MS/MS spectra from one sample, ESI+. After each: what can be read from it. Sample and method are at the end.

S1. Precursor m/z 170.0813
79.056 2
106.065 7 = C7H8N+ loss of CH2O2 + H2O
123.066 3
124.076 11 = C7H10NO+ loss of CH2O2
134.061 100 = C8H8NO+ loss of 2 H2O
135.064 6
152.071 23 = C8H10NO2+ loss of H2O
Assignment: [M+H]+ of pyridoxine (C8H11NO3); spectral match. Cc1ncc(CO)c(CO)c1O. (Organoheterocyclic compounds / Pyridines and derivatives). RT 18 s.

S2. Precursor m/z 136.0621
92.026 17
94.042 4
109.050 4 = C4H5N4+ loss of HCN
119.036 100 = C5H3N4+ loss of NH3
120.039 5
136.062 54 = C5H6N5+ (precursor)
Assignment: [M+H]+ of Adenine (C5H5N5); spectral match. Nc1ncnc2[nH]cnc12. Belongs to Organoheterocyclic compounds / Imidazopyrimidines. RT 19 s.

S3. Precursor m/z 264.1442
86.098 7
87.033 8
98.097 5 = C6H12N+
99.045 3
126.055 4 = C6H8NO2+
128.107 12 = C7H14NO+
131.058 20
132.102 3 = C6H14NO2+
140.107 3 = C8H14NO+
144.066 3
152.057 7
182.118 25 = C10H16NO2+ loss of CH6O4
190.069 3
200.128 100 = C10H18NO3+ loss of CH2O2 + H2O
201.132 8
218.138 7 = C10H20NO4+ loss of CH2O2
228.123 19 = C11H18NO4+ loss of 2 H2O
246.134 11 = C11H20NO5+ loss of H2O
Assignment: Level 3: related to the [M+H]+ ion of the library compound, CC(C)(C)C(N)C(=O)OCC(=O)C(O)C(O)C(O)CO, with -CH2O (-30.0106 Da). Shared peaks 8, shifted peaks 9. So [M+H]+ of C11H21NO6. The scaffold is a hypothesis. RT 25 s.

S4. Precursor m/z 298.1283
91.057 10
103.057 13
120.081 55 = C8H10N+
121.085 11
130.066 19 = C9H8N+
131.057 35
132.081 38 = C9H10N+
134.093 9
144.079 20
156.081 15 = C11H10N+
162.091 21 = C10H12NO+
174.092 9 = C11H12NO+
198.093 10
216.101 21 = C13H14NO2+ loss of CH6O4
234.112 100 = C13H16NO3+ loss of CH2O2 + H2O
235.115 8
262.106 28
280.119 15
Assignment: C14H20NO6+; most likely C14H19NO6 as [M+H]+. No structure assigned. Likely class: Carboxylic acids and derivatives. RT 35 s.
Chance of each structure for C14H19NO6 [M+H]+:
O=C(O)C(Cc1ccccc1)NCC1(O)OCC(O)C1O 28%
O=CC(NC(Cc1ccccc1)C(=O)O)C(O)C(O)CO (in silico) 5%
O=C(O)C(Cc1ccccc1)N=CC(O)C(O)C(O)CO (in silico) 3%
not listed 64%

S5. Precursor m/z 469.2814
147.044 100 = C9H7O2+
148.048 6
152.074 3
165.052 2
218.118 18 = C13H16NO2+
235.145 98 = C13H19N2O2+
236.145 17
Assignment: Composition C26H37N4O4+; not identified further. Likely class: Cinnamic acids and derivatives. RT 50 s.

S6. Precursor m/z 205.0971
91.055 5
115.055 17 = C9H7+ loss of C2H6N2O2
117.060 14
118.066 94 = C8H8N+ (*c1c[nH]c2ccccc12)
119.070 7
130.065 20 = C9H8N+ indolylmethyl (quinolinium)
132.081 31 = C9H10N+ (*Cc1c[nH]c2ccccc12)
142.066 26 = C10H8N+ loss of CH5NO2
143.073 49 = C10H9N+•
144.081 49 = C10H10N+ loss of CH3NO2
145.084 3
146.060 100 = C9H8NO+ loss of C2H5NO
147.063 7
155.060 5
159.092 16 = C10H11N2+ tryptophan immonium
160.076 3
170.060 19 = C11H8NO+ loss of H2O + NH3
188.071 17 = C11H10NO2+ loss of NH3
Assignment: Neutral formula C11H12N2O2 ([M+H]+); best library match Tryptophan, SMILES NC(Cc1c[nH]c2ccccc12)C(=O)O. Class: Organoheterocyclic compounds / Indoles and derivatives. RT 54 s.

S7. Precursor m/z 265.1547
89.037 2
103.057 2
117.034 24 = C8H5O+
120.081 9
134.036 4
137.061 3
145.029 100 = C9H5O2+
146.032 8
149.060 18 = C9H9O2+
150.064 2
177.055 92 = C10H9O3+ loss of C4H12N2
178.059 9
Assignment: Tentative: Feruloylputrescine (C14H20N2O3, [M+H]+), COc1cc(C=CC(=O)NCCCCN)ccc1O, or a close isomer. Class: Phenylpropanoids and polyketides > Cinnamic acids and derivatives. RT 62 s.

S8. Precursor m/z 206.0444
104.050 6 = C7H6N+
118.066 3
132.045 93 = C8H6NO+ loss of C2H2O3
133.048 5
160.040 13 = C9H6NO2+ loss of CH2O2
178.050 100 = C9H8NO3+ loss of CO
179.053 6
180.056 2
206.045 4 = C10H8NO4+ (precursor)
Assignment: [M+H]+, C10H7NO4, O=C(O)c1cc(=O)c2cccc(O)c2[nH]1, xanthurenic acid [level 2]. Belongs to Organoheterocyclic compounds > Quinolines and derivatives. RT 67 s.

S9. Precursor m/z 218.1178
105.069 4
115.057 3
119.049 34 = C8H7O+ loss of C5H9NO
147.044 100 = C9H7O2+ loss of C4H9N
148.048 5
174.054 3
202.087 32 = C12H12NO2+ loss of CH4
203.087 3
218.118 5 = C13H16NO2+ (precursor)
Assignment: Composition C13H16NO2+; not identified further. RT 74 s.
Chance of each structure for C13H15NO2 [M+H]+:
3-(4-hydroxyphenyl)-N-(2-methylprop-2-enyl)prop-2-enamide, C=C(C)CNC(=O)C=Cc1ccc(O)cc1 13%
N-but-3-enyl-3-(4-hydroxyphenyl)prop-2-enamide, C=CCCNC(=O)C=Cc1ccc(O)cc1 8%
not listed 79%

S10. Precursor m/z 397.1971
119.051 5
145.028 13 = C9H5O2+
147.044 100 = C9H7O2+
150.091 5 = C9H12NO+
167.118 7 = C9H15N2O+
177.055 28 = C10H9O3+
218.120 11
313.152 5
314.156 5
343.165 5 = C19H23N2O4+ loss of 3 H2O
Assignment: C19H29N2O7+; most likely C19H28N2O7 as [M+H]+. No structure assigned. Likely class: Cinnamic acids and derivatives. RT 78 s.
Chance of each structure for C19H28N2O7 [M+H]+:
O=C(C=Cc1ccc(O)cc1)NCCCCNCC(=O)C(O)C(O)C(O)CO (in silico) 17%
not listed 83%

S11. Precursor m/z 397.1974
136.074 6
145.027 16
147.044 100 = C9H7O2+
148.048 13
150.092 8 = C9H12NO+
167.117 7 = C9H15N2O+
177.055 43 = C10H9O3+
218.116 5
313.154 8
314.160 5 = C15H24NO6+ loss of C4H5NO
343.164 8
Assignment: C19H29N2O7+; most likely C19H28N2O7 as [M+H]+. No structure assigned. Likely class: Cinnamic acids and derivatives. RT 84 s.
Chance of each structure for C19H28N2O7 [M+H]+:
O=C(C=Cc1ccc(O)cc1)NCCCCNCC(=O)C(O)C(O)C(O)CO (in silico) 17%
not listed 83%

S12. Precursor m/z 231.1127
118.064 7
130.067 18
131.084 3
143.074 50 = C10H9N+•
144.078 12
146.060 13 = C9H8NO+ loss of C4H7NO
154.065 11 = C11H8N+ loss of C2H7NO2
155.072 4
156.080 13 = C11H10N+ loss of C2H5NO2
157.089 11 = C11H11N+•
158.097 100 = C11H12N+ loss of C2H3NO2
159.099 13
167.074 3
168.081 31 = C12H10N+ loss of CH5NO2
169.086 3
172.076 3
188.071 5 = C11H10NO2+ loss of C2H5N
190.084 3
Assignment: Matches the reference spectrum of Tetrahydroharman-3-carboxylic acid. Formula C13H14N2O2, ion [M+H]+, structure CC1NC(C(=O)O)Cc2c1[nH]c1ccccc21. Belongs to Harmala alkaloids. RT 115 s.

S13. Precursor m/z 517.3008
97.064 12 = C6H9O+
105.071 12
123.117 24 = C9H15+
125.060 27 = C7H9O2+
129.055 10 = C6H9O3+
135.118 15
143.071 22 = C7H11O3+
149.059 37 = C9H9O2+
159.116 32 = C12H15+
161.132 15 = C12H17+
163.076 10 = C10H11O2+
167.071 19 = C9H11O3+
177.126 27
187.111 19 = C13H15O+
205.123 100 = C13H17O2+
206.125 20
223.132 82
224.139 17
Assignment: Composition C26H45O10+; not identified further. RT 115 s.

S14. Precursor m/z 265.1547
89.040 3
117.034 21 = C8H5O+
134.037 3
145.029 86 = C9H5O2+
146.032 6
149.060 20 = C9H9O2+ (*C=Cc1ccc(O)c(OC)c1)
150.063 2
177.055 100 = C10H9O3+ feruloyl acylium
178.058 8
Assignment: [M+H]+ of Feruloylputrescine (C14H20N2O3); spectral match. COc1cc(C=CC(=O)NCCCCN)ccc1O Stereochemistry is not determined. Class: Phenylpropanoids and polyketides > Cinnamic acids and derivatives. RT 116 s.

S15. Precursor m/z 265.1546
89.040 3
117.034 22 = C8H5O+
134.037 3
145.029 88 = C9H5O2+
146.033 8
149.060 22 = C9H9O2+ (*C=Cc1ccc(O)c(OC)c1)
177.055 100 = C10H9O3+ feruloyl acylium
178.059 9
Assignment: [M+H]+, C14H20N2O3, COc1cc(C=CC(=O)NCCCCN)ccc1O, Feruloylputrescine [level 2]. (Cinnamic acids and derivatives). RT 118 s.

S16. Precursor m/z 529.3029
145.030 4
177.055 100 = C10H9O3+
178.059 12
248.127 12 = C12H16N4O2+•
265.154 84 = C14H21N2O3+
266.159 16
Assignment: Composition C28H41N4O6+; not identified further. Likely class: Cinnamic acids and derivatives. RT 121 s.

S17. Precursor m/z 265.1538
89.038 2 = C7H5+
116.069 6
117.034 14 = C8H5O+
120.080 8
134.038 8
135.043 8 = C8H7O2+
145.028 18 = C9H5O2+
149.060 24 = C9H9O2+
163.039 17 = C9H7O3+
177.055 100 = C10H9O3+ loss of C4H12N2
178.059 8
Assignment: Tentative: Feruloylputrescine (C14H20N2O3, [M+H]+), COc1cc(C=CC(=O)NCCCCN)ccc1O, or a close isomer. Belongs to Phenylpropanoids and polyketides / Cinnamic acids and derivatives. RT 156 s.

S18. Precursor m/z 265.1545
89.040 5
116.071 4
117.033 11 = C8H5O+
120.081 9 = C8H10N+
134.035 3
135.044 5
145.027 15
149.060 24 = C9H9O2+
150.061 3
163.040 14
164.042 2
177.055 100 = C10H9O3+ loss of C4H12N2
178.059 9
Assignment: Level 3: C14H20N2O3 | [M+H]+ | Feruloylputrescine or isomer | COc1cc(C=CC(=O)NCCCCN)ccc1O. Compound class: Phenylpropanoids and polyketides / Cinnamic acids and derivatives. RT 157 s.

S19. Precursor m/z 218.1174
130.068 4
131.050 2 = C9H7O+ loss of C4H9NO
131.074 6
132.082 4 = C9H10N+ loss of C4H6O2
144.081 2 = C10H10N+ loss of C3H6O2
146.096 5 = C10H12N+ loss of C3H4O2
158.060 3 = C10H8NO+ loss of C3H8O
159.068 30 = C10H9NO+•
172.075 3
173.084 35 = C11H11NO+•
174.091 100 = C11H12NO+ loss of C2H4O
175.094 8
200.107 22
218.117 48 = C13H16NO2+ (precursor)
Assignment: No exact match. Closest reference: Pycnarrhine, COc1cc2c(cc1O)C=[N+](C)CC2 ([M]+ 192.1019), shifted by +26.0157 (+C2H2). (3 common, 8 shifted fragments) That gives C13H16NO2+. The scaffold is a hypothesis. RT 179 s.

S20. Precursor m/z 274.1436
144.081 33 = C10H10N+
172.076 70 = C11H10NO+
173.079 8
174.092 4 = C11H12NO+
176.070 7 = C10H10NO2+ loss of C6H10O
188.071 4 = C11H10NO2+ loss of C5H10O
202.086 100 = C12H12NO2+ loss of C4H8O
203.089 11
209.083 4
216.102 4
224.107 22 = C15H14NO+ loss of CH6O2
225.111 4
226.086 38 = C14H12NO2+ loss of C2H8O
227.089 7
241.110 7
256.133 59 = C16H18NO2+ loss of H2O
257.135 8
274.143 18 = C16H20NO3+ (precursor)
Assignment: C16H20NO3+; most likely C16H19NO3 as [M+H]+. No structure assigned. Likely class: Quinolines and derivatives. RT 198 s.
Chance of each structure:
COc1c(CC2OC2(C)C)c(=O)n(C)c2ccccc12 as [M+H]+ 14%
Edulinine, COc1c(CC(O)C(C)(C)O)c(=O)n(C)c2ccccc12 as [M+H-H2O]+ 11%
Orijanone, COc1c(CC(=O)C(C)C)c(=O)n(C)c2ccccc12 as [M+H]+ 11%
COc1c2c(nc3c(C)cccc13)OC(C(C)(C)O)C2 as [M+H]+ (in silico) 6%
not listed 58%

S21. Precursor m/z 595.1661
295.060 31 = C17H11O5+
307.060 30 = C18H11O5+
325.071 100 = C18H13O6+
337.070 73 = C19H13O6+
349.071 31
355.082 67 = C19H15O7+
379.082 97
380.085 23
391.081 46
403.082 37
409.092 60
421.092 54
427.102 39 = C22H19O9+
439.102 64
457.112 77 = C23H21O10+
481.113 27 = C25H21O10+
523.124 22 = C27H23O11+ loss of H8O4
541.134 25 = C27H25O12+ loss of 3 H2O
Assignment: [M+H]+ of Vicenin 2 (C27H30O15); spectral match. O=c1cc(-c2ccc(O)cc2)oc2c(C3OC(CO)C(O)C(O)C3O)c(O)c(C3OC(CO)C(O)C(O)C3O)c(O)c12 Could also be 5,7-dihydroxy-3-(4-hydroxyphenyl)-6,8-bis[3,4,5-trihydroxy-6-(hydroxymethyl)oxan-2-yl]chromen-4-one (O=c1c(-c2ccc(O)cc2)coc2c(C3OC(CO)C(O)C(O)C3O)c(O)c(C3OC(CO)C(O)C(O)C3O)c(O)c12). Belongs to Phenylpropanoids and polyketides > Flavonoids. RT 203 s.

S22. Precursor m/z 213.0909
91.055 83
107.050 23 = C7H7O+
119.050 67 = C8H7O+ loss of C6H6O
120.058 35
152.061 71
153.071 9 = C12H9+ loss of C2H4O2
157.066 12 = C11H9O+ loss of C3H4O
165.070 100 = C13H9+ loss of CH4O2
166.078 39 = C13H10+•
167.086 31 = C13H11+ loss of CH2O2
169.066 12
170.072 10 = C12H10O+•
176.061 41
177.070 48 = C14H9+ loss of 2 H2O
178.075 11
194.073 21 = C14H10O+•
195.078 21
211.126 10
Assignment: C14H13O2+; most likely C14H12O2 as [M+H]+. No structure assigned. RT 208 s.
Chance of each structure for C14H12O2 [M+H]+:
3-[(E)-2-(4-hydroxyphenyl)ethenyl]phenol, Oc1ccc(C=Cc2cccc(O)c2)cc1 8%
stilbene-4,4'-diol, Oc1ccc(C=Cc2ccc(O)cc2)cc1 7%
not listed 85%

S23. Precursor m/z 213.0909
91.055 100 = C7H7+
107.051 20
119.049 50 = C8H7O+ loss of C6H6O
120.056 30
152.063 69 = C12H8+•
153.065 12
165.070 81 = C13H9+ loss of CH4O2
166.077 34 = C13H10+•
167.084 26
169.065 9 = C12H9O+ loss of C2H4O
176.061 43
177.071 49 = C14H9+ loss of 2 H2O
178.078 12 = C14H10+•
179.061 10
194.073 24 = C14H10O+•
195.080 24 = C14H11O+ loss of H2O
197.059 11 = C13H9O2+ loss of CH4
198.068 12 = C13H10O2+•
Assignment: C14H13O2+; most likely C14H12O2 as [M+H]+. No structure assigned. RT 216 s.
Chance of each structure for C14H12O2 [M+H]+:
3-[(E)-2-(4-hydroxyphenyl)ethenyl]phenol, Oc1ccc(C=Cc2cccc(O)c2)cc1 8%
stilbene-4,4'-diol, Oc1ccc(C=Cc2ccc(O)cc2)cc1 7%
not listed 85%

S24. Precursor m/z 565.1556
283.060 44 = C16H11O5+
284.064 8
313.071 100 = C17H13O6+
314.074 18
323.091 7 = C19H15O5+
337.071 39 = C19H13O6+
338.074 9
349.071 7
361.070 6
367.081 17 = C20H15O7+
379.081 22
397.092 31 = C21H17O8+
398.096 8
415.103 30 = C21H19O9+
416.106 8
433.113 37 = C21H21O10+
434.117 10
565.155 9 = C26H29O14+ (precursor)
Assignment: C26H29O14+; most likely C26H28O14 as [M+H]+. No structure assigned. RT 222 s.
Chance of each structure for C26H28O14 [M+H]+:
O=c1cc(-c2ccc(O)cc2)oc2c(C3OC(CO)C(O)C(O)C3OC3OCC(O)C(O)C3O)c(O)cc(O)c12 34%
Isovitexin 2''-O-arabinoside, O=c1cc(-c2ccc(O)cc2)oc2cc(O)c(C3OC(CO)C(O)C(O)C3OC3OCC(O)C(O)C3O)c(O)c12 13%
not listed 53%

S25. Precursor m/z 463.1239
313.071 59 = C17H13O6+
314.075 17
325.071 6 = C18H13O6+
328.058 7
339.086 7 = C19H15O6+
343.081 100 = C18H15O7+
344.085 21
353.102 13 = C20H17O6+
367.081 22 = C20H15O7+ loss of C2H8O4
373.092 9 = C19H17O8+ loss of C3H6O3
379.081 9 = C21H15O7+ loss of CH8O4
381.097 6 = C21H17O7+ loss of CH6O4
397.093 9 = C21H17O8+ loss of CH6O3
409.092 15 = C22H17O8+ loss of 3 H2O
427.103 25 = C22H19O9+ loss of 2 H2O
428.106 7
445.113 17 = C22H21O10+ loss of H2O
463.125 12 = C22H23O11+ (precursor)
Assignment: Composition C22H23O11+; not identified further. Likely class: Flavonoids. RT 232 s.

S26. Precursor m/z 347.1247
152.072 8 = C8H10NO2+
177.056 9
227.082 15 = C13H11N2O2+
229.097 12 = C13H13N2O2+
241.097 11 = C14H13N2O2+
255.078 27 = C14H11N2O3+ loss of C3H8O3
255.108 10
269.094 23
273.088 21 = C14H13N2O4+ loss of C3H6O2
283.109 51 = C16H15N2O3+ loss of CH2O2 + H2O
287.102 14
293.090 17 = C14H15NO6+•
301.119 9 = C16H17N2O4+ loss of CH2O2
311.102 92 = C17H15N2O4+ loss of 2 H2O
312.105 19
329.113 100 = C17H17N2O5+ loss of H2O
330.117 10
347.122 32 = C17H19N2O6+ (precursor)
Assignment: C17H19N2O6+; most likely C17H18N2O6 as [M+H]+. No structure assigned. RT 233 s.

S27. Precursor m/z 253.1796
81.071 17
105.071 20 = C8H9+
107.050 49 = C7H7O+
107.086 16 = C8H11+
111.081 45 = C7H11O+
119.086 28 = C9H11+
121.101 22 = C9H13+
133.101 29 = C10H13+
135.081 25 = C9H11O+
147.081 25
147.117 21 = C11H15+
159.117 16 = C12H15+ loss of C3H10O3
161.097 20
165.091 40 = C10H13O2+ loss of C5H12O
177.127 100 = C12H17O+ loss of C3H8O2
189.128 43 = C13H17O+ loss of C2H8O2
217.157 18
235.169 53 = C15H23O2+ loss of H2O
Assignment: C15H25O3+; most likely C15H24O3 as [M+H]+. No structure assigned. RT 235 s.

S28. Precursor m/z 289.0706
117.034 5 = C8H5O+
123.044 2 = C7H7O2+
135.044 14 = C8H7O2+
145.028 10 = C9H5O2+
153.018 100 = C7H5O4+
154.021 7
163.039 42 = C9H7O3+
164.043 4
179.034 3 = C9H7O4+
289.070 9 = C15H13O6+ (precursor)
Assignment: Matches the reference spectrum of Eriodictyol. Formula C15H12O6, ion [M+H]+, structure O=C1CC(c2ccc(O)c(O)c2)Oc2cc(O)cc(O)c21. Alternative with the same formula: O=C1c2cc(O)cc(O)c2OCC1c1ccc(O)c(O)c1. Compound class: Flavonoids. RT 268 s.

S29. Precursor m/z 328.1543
93.072 3
103.055 4
117.034 10 = C8H5O+
121.065 51 = C8H9O+
122.069 4
145.028 55 = C9H5O2+
146.031 4
149.060 8 = C9H9O2+
152.107 3
177.055 100 = C10H9O3+
178.058 8
208.097 8 = C11H14NO3+
328.154 10 = C19H22NO4+ (precursor)
Assignment: Composition C19H22NO4+; not identified further. Likely class: Cinnamic acids and derivatives. RT 273 s.

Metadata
Source given for the study: food metagenome
Mass spectrometer: maXis
This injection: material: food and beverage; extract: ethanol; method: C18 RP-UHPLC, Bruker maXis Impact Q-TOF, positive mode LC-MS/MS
Project: Global Foodomics dataset 3500
Repository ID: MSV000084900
